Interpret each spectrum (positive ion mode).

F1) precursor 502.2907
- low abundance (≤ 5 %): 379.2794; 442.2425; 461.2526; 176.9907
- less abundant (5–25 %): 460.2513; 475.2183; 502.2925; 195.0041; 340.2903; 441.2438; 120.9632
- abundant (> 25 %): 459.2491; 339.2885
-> LPE 18:1, C23H46NO7P, [M+Na]+ (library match). Belongs to lysophosphatidylethanolamine. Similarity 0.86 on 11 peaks. tR 426 s.
Fragment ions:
502.2925 C23H46NNaO7P+ (precursor)
379.2794 C21H40NaO4+
339.2885 C21H39O3+
176.9907 C3H7NaO5P+

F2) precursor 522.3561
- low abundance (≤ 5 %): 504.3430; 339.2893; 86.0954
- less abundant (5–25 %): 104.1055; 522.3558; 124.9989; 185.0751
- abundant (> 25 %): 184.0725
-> Lipid: LPC 18:1 (C26H52NO7P, [M+H]+). tR 431 s.
Fragment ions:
522.3558 C26H53NO7P+ (precursor)
504.3430 C26H51NO6P+
184.0725 C5H15NO4P+
124.9989 C2H6O4P+
104.1055 C5H14NO+

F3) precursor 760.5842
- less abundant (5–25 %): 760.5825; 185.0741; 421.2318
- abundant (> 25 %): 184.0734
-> C42H83NO8P+; most likely C42H82NO8P as [M+H]+. No structure assigned. Likely class: Glycerophospholipids. tR 437 s.
Fragment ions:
760.5825 C42H83NO8P+ (precursor)
421.2318 C20H38O7P+
184.0734 C12H10NO+

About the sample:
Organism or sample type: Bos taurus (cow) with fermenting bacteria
Mass spectrometer: maXis
Brand: homemade (Horizon milk + Voskos yogurt)
Material: milk with yogurt culture
Extract: ethanol-water (19:1)
Method: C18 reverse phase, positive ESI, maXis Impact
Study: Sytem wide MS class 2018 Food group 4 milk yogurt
